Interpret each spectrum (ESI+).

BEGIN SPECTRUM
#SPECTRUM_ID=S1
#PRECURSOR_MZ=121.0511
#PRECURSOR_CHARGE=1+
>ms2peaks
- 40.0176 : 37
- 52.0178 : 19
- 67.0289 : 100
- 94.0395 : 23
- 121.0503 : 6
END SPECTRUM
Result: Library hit: Purine; C5H4N4; [M+H]+; c1ncc2nc[nH]c2n1. (Imidazopyrimidines). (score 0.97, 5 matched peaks). Observed at 23.0 min.
Assigned peaks: 40.0176: C2H2N+; 52.0178: C3H2N+; 67.0289: C3H3N2+; 94.0395: C4H4N3+; 121.0503: C5H5N4+ (precursor)

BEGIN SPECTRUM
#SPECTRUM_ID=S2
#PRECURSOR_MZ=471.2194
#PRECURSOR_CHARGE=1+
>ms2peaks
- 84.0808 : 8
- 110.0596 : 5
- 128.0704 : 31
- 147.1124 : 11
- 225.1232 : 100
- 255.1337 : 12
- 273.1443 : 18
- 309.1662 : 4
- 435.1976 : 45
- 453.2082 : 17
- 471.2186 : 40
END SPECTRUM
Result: Ion formula C18H35N2O12+; adduct and structure open. Observed at 23.1 min.
Assigned peaks: 84.0808: C5H10N+; 110.0596: C6H8NO+; 128.0704: C6H10NO2+; 147.1124: C6H15N2O2+; 225.1232: C11H17N2O3+; 255.1337: C12H19N2O4+; 273.1443: C12H21N2O5+; 471.2186: C18H35N2O12+ (precursor)

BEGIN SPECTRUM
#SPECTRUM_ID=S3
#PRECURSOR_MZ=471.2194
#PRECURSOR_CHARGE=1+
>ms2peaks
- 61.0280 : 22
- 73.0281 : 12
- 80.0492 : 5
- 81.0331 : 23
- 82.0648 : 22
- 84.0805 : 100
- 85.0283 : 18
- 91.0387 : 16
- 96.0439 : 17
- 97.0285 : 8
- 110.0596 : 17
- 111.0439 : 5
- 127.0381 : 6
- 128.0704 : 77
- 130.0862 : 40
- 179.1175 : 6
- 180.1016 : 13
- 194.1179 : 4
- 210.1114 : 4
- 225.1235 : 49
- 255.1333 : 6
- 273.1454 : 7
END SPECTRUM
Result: C18H35N2O12+; most likely C18H34N2O12 as [M+H]+. No structure assigned. Observed at 23.1 min.
Assigned peaks: 61.0280: C2H5O2+; 73.0281: C3H5O2+; 80.0492: C5H6N+; 81.0331: C5H5O+; 82.0648: C5H8N+; 84.0805: C5H10N+; 85.0283: C4H5O2+; 91.0387: C3H7O3+; 96.0439: C5H6NO+; 97.0285: C5H5O2+; 110.0596: C6H8NO+; 111.0439: C6H7O2+; 127.0381: C6H7O3+; 128.0704: C6H10NO2+; 130.0862: C6H12NO2+; 179.1175: C10H15N2O+; 180.1016: C10H14NO2+; 194.1179: C11H16NO2+; 210.1114: C11H16NO3+; 225.1235: C11H17N2O3+; 255.1333: C12H19N2O4+
Ranked candidates for C18H34N2O12 [M+H]+: NC(CCCCNCC(=O)C(O)C(OC1OC(CO)C(O)C(O)C1O)C(O)CO)C(=O)O 10%; NC(CCCCNCC1(O)OCC(O)C(OC2OC(CO)C(O)C(O)C2O)C1O)C(=O)O 5%; O=C(O)C(CCCCNCC(=O)C(O)C(O)C(O)CO)NCC(=O)C(O)C(O)C(O)CO 4%; none of these 81%

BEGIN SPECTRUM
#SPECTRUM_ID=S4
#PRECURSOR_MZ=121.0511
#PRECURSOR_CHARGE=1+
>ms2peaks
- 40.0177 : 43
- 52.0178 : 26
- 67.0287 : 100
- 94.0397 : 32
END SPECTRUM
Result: Level 2: Purine | C5H4N4 | [M+H]+ | c1ncc2nc[nH]c2n1. Class: Organoheterocyclic compounds / Imidazopyrimidines. Observed at 23.5 min.
Assigned peaks: 40.0177: C2H2N+; 52.0178: C3H2N+; 67.0287: C3H3N2+; 94.0397: C4H4N3+

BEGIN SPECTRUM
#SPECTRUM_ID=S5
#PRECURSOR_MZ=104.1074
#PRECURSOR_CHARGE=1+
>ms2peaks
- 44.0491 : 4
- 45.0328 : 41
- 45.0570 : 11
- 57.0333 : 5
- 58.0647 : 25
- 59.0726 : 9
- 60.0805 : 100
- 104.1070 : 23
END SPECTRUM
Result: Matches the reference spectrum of Choline. Formula C5H14NO, ion [M]+, structure C[N+](C)(C)CCO. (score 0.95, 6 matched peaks). Observed at 23.5 min.
Assigned peaks: 44.0491: C2H6N+; 45.0328: C2H5O+; 58.0647: C3H8N+ dimethyliminium; 60.0805: C3H10N+ protonated trimethylamine; 104.1070: C5H14NO+ (precursor)

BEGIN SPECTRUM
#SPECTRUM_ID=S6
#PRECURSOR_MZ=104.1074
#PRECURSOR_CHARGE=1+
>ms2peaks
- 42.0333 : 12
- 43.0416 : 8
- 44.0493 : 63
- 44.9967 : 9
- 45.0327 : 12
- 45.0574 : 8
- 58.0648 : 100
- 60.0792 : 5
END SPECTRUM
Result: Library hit: Choline; C5H14NO; [M]+; C[N+](C)(C)CCO. A positional isomer or stereoisomer could give the same spectrum. Class: Organonitrogen compounds. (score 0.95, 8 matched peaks). Observed at 23.5 min.
Assigned peaks: 42.0333: C2H4N+; 44.0493: C2H6N+; 45.0327: C2H5O+; 58.0648: C3H8N+ dimethyliminium

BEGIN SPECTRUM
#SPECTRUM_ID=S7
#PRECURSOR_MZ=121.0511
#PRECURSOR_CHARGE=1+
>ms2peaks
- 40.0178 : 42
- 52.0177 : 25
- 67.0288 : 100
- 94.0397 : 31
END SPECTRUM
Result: Level 2: Purine | C5H4N4 | [M+H]+ | c1ncc2nc[nH]c2n1. Class: Organoheterocyclic compounds / Imidazopyrimidines. Observed at 23.5 min.
Assigned peaks: 40.0178: C2H2N+; 52.0177: C3H2N+; 67.0288: C3H3N2+; 94.0397: C4H4N3+

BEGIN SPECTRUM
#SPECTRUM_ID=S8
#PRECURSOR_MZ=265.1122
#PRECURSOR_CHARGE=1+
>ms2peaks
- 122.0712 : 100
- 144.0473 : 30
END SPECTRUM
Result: Ion formula C12H17N4OS+; adduct and structure open. Observed at 23.5 min.
Assigned peaks: 122.0712: C6H8N3+; 144.0473: C6H10NOS+

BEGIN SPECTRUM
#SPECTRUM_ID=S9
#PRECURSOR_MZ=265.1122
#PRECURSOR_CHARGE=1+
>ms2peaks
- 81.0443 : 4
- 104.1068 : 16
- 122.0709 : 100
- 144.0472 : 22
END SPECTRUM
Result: Ion formula C12H17N4OS+; adduct and structure open. Class: Diazines. Observed at 23.5 min.
Assigned peaks: 81.0443: C4H5N2+; 122.0709: C6H8N3+; 144.0472: C6H10NOS+

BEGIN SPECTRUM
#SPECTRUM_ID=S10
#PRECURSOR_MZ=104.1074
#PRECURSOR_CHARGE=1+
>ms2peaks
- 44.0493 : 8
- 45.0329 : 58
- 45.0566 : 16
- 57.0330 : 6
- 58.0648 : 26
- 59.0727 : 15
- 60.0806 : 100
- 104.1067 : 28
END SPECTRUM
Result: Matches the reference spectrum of Choline. Formula C5H14NO, ion [M]+, structure OCC[N+](C)(C)C. Regioisomers cannot be ruled out by MS2. Belongs to Organonitrogen compounds. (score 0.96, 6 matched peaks) Co-elutes with S9, which gives this ion as a fragment: possibly formed in the source. Observed at 23.6 min.
Assigned peaks: 44.0493: C2H6N+; 45.0329: C2H5O+; 58.0648: C3H8N+ dimethyliminium; 60.0806: C3H10N+ protonated trimethylamine; 104.1067: C5H14NO+ (precursor)

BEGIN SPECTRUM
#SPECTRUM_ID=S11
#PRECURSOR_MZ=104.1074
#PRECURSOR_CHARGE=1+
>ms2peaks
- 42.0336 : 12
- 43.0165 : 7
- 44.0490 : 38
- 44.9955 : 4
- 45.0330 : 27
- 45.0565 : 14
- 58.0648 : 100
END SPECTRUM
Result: [M]+ of Choline (C5H14NO); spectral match. C[N+](C)(C)CCO. Class: Organic nitrogen compounds > Organonitrogen compounds. Possibly an in-source product of S9. Observed at 23.6 min.
Assigned peaks: 42.0336: C2H4N+; 44.0490: C2H6N+; 45.0330: C2H5O+; 58.0648: C3H8N+ dimethyliminium

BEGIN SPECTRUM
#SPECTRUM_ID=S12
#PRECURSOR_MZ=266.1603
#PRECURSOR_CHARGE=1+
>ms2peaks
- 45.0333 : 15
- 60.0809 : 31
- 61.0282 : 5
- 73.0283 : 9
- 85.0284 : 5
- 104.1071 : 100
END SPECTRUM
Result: C11H24NO6+; most likely C11H24NO6 as [M]+. No structure assigned. Observed at 23.7 min.
Assigned peaks: 45.0333: C2H5O+; 60.0809: C3H10N+; 61.0282: C2H5O2+; 73.0283: C3H5O2+; 85.0284: C4H5O2+; 104.1071: C5H14NO+
Ranked candidates for C11H24NO6 [M]+: C[N+](C)(C)CCOC1OC(CO)C(O)C(O)C1O 49%; C[N+](C)(C)CCOC1(CO)OC(CO)C(O)C1O (in silico) 5%; none of these 46%

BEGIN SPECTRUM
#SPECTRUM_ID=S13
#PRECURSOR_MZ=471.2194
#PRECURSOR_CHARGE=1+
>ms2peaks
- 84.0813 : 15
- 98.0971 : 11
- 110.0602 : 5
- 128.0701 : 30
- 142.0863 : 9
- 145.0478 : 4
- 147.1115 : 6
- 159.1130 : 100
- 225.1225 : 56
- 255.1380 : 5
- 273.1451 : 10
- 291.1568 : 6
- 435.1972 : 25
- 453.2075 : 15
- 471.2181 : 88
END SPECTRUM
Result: Ion formula C18H35N2O12+; adduct and structure open. Observed at 23.7 min.
Assigned peaks: 84.0813: C5H10N+; 98.0971: C6H12N+; 110.0602: C6H8NO+; 128.0701: C6H10NO2+; 142.0863: C7H12NO2+; 147.1115: C6H15N2O2+; 159.1130: C7H15N2O2+; 225.1225: C11H17N2O3+; 255.1380: C17H19O2+; 435.1972: C18H31N2O10+; 453.2075: C18H33N2O11+; 471.2181: C18H35N2O12+ (precursor)

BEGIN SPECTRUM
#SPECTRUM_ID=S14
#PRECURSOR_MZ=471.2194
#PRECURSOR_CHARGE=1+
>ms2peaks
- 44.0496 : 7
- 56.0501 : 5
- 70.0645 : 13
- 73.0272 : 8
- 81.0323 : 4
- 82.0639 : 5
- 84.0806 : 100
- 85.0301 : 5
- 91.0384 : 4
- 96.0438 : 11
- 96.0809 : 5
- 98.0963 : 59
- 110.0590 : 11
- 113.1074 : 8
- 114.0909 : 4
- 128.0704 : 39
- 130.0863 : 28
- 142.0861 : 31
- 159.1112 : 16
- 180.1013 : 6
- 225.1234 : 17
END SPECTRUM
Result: Ion formula C18H35N2O12+; adduct and structure open. Observed at 23.7 min.
Assigned peaks: 44.0496: C2H6N+; 56.0501: C3H6N+; 70.0645: C4H8N+; 81.0323: C5H5O+; 84.0806: C5H10N+; 91.0384: C3H7O3+; 96.0438: C5H6NO+; 96.0809: C6H10N+; 98.0963: C6H12N+; 110.0590: C6H8NO+; 113.1074: C6H13N2+; 114.0909: C6H12NO+; 128.0704: C6H10NO2+; 130.0863: C6H12NO2+; 142.0861: C7H12NO2+; 180.1013: C10H14NO2+; 225.1234: C11H17N2O3+

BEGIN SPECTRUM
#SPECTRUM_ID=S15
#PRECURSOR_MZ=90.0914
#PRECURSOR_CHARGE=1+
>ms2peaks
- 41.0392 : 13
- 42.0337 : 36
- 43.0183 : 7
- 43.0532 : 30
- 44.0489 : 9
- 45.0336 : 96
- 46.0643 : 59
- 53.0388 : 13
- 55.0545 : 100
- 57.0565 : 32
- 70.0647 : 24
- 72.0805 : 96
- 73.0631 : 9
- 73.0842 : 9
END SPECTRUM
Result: Ion formula C4H12NO+; adduct and structure open. May be an in-source fragment. Observed at 23.7 min.
Assigned peaks: 41.0392: C3H5+; 42.0337: C2H4N+; 43.0183: C2H3O+; 43.0532: C3H7+; 44.0489: C2H6N+; 45.0336: C2H5O+; 46.0643: C2H8N+; 55.0545: C4H7+; 72.0805: C4H10N+

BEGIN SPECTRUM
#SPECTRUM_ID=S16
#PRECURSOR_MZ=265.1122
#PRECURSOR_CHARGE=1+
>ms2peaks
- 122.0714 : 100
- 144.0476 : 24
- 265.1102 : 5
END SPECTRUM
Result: Ion formula C12H17N4OS+; adduct and structure open. Class: Diazines. Observed at 23.7 min.
Assigned peaks: 122.0714: C6H8N3+; 144.0476: C6H10NOS+; 265.1102: C12H17N4OS+ (precursor)

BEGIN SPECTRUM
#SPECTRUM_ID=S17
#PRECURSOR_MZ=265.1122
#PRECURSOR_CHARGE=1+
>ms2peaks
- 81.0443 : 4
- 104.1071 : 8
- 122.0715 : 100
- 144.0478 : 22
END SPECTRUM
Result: Ion formula C12H17N4OS+; adduct and structure open. Observed at 23.8 min.
Assigned peaks: 81.0443: C4H5N2+; 122.0715: C6H8N3+; 144.0478: C6H10NOS+

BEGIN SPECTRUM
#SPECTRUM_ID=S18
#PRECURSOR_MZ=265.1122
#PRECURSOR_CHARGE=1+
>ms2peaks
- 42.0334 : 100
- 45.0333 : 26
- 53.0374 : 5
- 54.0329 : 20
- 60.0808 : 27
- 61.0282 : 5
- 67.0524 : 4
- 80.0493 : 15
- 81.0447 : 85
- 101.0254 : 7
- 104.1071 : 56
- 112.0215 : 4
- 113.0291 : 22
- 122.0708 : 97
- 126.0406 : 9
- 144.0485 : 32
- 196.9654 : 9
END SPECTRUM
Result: C12H17N4OS, [M]+: Thiamine or an isomer (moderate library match). Cc1ncc(C[n+]2csc(CCO)c2C)c(=N)[nH]1. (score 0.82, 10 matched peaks). Observed at 23.8 min.
Assigned peaks: 42.0334: C2H4N+; 54.0329: C3H4N+; 80.0493: C5H6N+; 81.0447: C4H5N2+; 112.0215: C5H6NS+; 122.0708: C6H8N3+

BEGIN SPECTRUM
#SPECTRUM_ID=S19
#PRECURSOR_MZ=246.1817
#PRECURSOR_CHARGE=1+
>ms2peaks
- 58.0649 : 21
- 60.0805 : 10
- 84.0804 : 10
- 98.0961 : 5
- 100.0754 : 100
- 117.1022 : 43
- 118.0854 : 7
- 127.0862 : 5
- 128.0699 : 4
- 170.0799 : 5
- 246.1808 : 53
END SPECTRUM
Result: C11H24N3O3+; most likely C11H24N3O3 as [M]+. No structure assigned. Class: Carboxylic acids and derivatives. Observed at 23.9 min.
Assigned peaks: 58.0649: C3H8N+; 60.0805: C3H10N+; 84.0804: C5H10N+; 98.0961: C6H12N+; 100.0754: C5H10NO+; 117.1022: C5H13N2O+; 118.0854: C5H12NO2+; 127.0862: C6H11N2O+; 128.0699: C6H10NO2+; 246.1808: C11H24N3O3+ (precursor)
Ranked candidates for C11H24N3O3 [M]+: C[N+](C)(C)CC(=O)NCCCCC(N)C(=O)O 22%; C[N+](C)(C)CC(=O)NC(CCCCN)C(=O)O (in silico) 12%; none of these 66%

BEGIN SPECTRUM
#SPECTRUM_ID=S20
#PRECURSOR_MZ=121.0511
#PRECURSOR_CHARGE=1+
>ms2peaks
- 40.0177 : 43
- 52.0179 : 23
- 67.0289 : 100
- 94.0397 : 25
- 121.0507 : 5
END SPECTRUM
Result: [M+H]+ of Purine (C5H4N4); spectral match. c1ncc2nc[nH]c2n1. (Organoheterocyclic compounds > Imidazopyrimidines). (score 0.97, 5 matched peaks). Observed at 24.0 min.
Assigned peaks: 40.0177: C2H2N+; 52.0179: C3H2N+; 67.0289: C3H3N2+; 94.0397: C4H4N3+; 121.0507: C5H5N4+ (precursor)

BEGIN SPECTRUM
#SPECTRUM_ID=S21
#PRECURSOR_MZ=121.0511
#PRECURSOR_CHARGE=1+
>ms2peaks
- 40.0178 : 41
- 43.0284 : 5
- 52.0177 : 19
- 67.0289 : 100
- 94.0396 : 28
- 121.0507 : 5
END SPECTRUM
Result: Level 2: Purine | C5H4N4 | [M+H]+ | c1ncc2nc[nH]c2n1. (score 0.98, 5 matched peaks). Observed at 24.0 min.
Assigned peaks: 40.0178: C2H2N+; 52.0177: C3H2N+; 67.0289: C3H3N2+; 94.0396: C4H4N3+; 121.0507: C5H5N4+ (precursor)

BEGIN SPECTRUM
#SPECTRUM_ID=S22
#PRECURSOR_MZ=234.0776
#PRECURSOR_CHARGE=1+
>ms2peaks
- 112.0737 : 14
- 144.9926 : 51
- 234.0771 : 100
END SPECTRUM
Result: C7H17NNaO4S+; most likely C7H17NO4S as [M+Na]+. No structure assigned. Observed at 24.1 min.
Assigned peaks: 112.0737: C4H11NNaO+; 144.9926: C3H6NaO3S+; 234.0771: C7H17NNaO4S+ (precursor)
Ranked candidates for C7H17NO4S [M+Na]+: C[N+](C)(CCO)CCCS(=O)(=O)[O-] 46%; none of these 54%

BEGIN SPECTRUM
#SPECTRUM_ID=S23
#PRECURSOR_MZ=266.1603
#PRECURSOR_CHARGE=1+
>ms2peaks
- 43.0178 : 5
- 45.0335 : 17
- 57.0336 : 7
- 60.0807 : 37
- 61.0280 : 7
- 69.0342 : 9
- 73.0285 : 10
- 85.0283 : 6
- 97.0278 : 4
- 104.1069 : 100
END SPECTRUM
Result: C11H24NO6+; most likely C11H24NO6 as [M]+. No structure assigned. Class: Organooxygen compounds. Observed at 24.2 min.
Assigned peaks: 43.0178: C2H3O+; 45.0335: C2H5O+; 57.0336: C3H5O+; 60.0807: C3H10N+; 61.0280: C2H5O2+; 69.0342: C4H5O+; 73.0285: C3H5O2+; 85.0283: C4H5O2+; 97.0278: C5H5O2+; 104.1069: C5H14NO+
Ranked candidates for C11H24NO6 [M]+: C[N+](C)(C)CCOC1OC(CO)C(O)C(O)C1O 49%; C[N+](C)(C)CCOC1(CO)OC(CO)C(O)C1O (in silico) 5%; none of these 46%

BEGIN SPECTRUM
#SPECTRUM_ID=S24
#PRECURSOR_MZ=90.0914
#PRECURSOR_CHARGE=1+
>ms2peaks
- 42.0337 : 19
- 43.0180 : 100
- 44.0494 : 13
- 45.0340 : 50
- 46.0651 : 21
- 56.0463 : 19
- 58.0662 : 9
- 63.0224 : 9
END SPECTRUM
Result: C4H12NO+; most likely C4H11NO as [M+H]+. No structure assigned. Class: Organonitrogen compounds. Observed at 24.2 min.
Assigned peaks: 42.0337: C2H4N+; 43.0180: C2H3O+; 44.0494: C2H6N+; 45.0340: C2H5O+; 46.0651: C2H8N+
Ranked candidates for C4H11NO [M+H]+: Dimethylethanolamine, CN(C)CCO 35%; none of these 65%

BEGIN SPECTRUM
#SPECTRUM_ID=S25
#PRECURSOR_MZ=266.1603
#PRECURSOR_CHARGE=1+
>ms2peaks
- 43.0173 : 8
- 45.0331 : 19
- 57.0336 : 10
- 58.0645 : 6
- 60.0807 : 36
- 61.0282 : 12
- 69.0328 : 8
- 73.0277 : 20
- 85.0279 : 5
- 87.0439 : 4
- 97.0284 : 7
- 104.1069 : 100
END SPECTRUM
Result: C11H24NO6+; most likely C11H24NO6 as [M]+. No structure assigned. Class: Organooxygen compounds. Observed at 24.2 min.
Assigned peaks: 43.0173: C2H3O+; 45.0331: C2H5O+; 57.0336: C3H5O+; 58.0645: C3H8N+; 60.0807: C3H10N+; 61.0282: C2H5O2+; 69.0328: C4H5O+; 73.0277: C3H5O2+; 85.0279: C4H5O2+; 87.0439: C4H7O2+; 97.0284: C5H5O2+; 104.1069: C5H14NO+
Ranked candidates for C11H24NO6 [M]+: C[N+](C)(C)CCOC1OC(CO)C(O)C(O)C1O 49%; C[N+](C)(C)CCOC1(CO)OC(CO)C(O)C1O (in silico) 5%; none of these 46%

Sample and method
Organism or sample type: Mus musculus
Acquired on: Agilent 6545 series quadrupole
Run details: material: feces; mouse group: A; time: day 8; strain: C57BL/6
Data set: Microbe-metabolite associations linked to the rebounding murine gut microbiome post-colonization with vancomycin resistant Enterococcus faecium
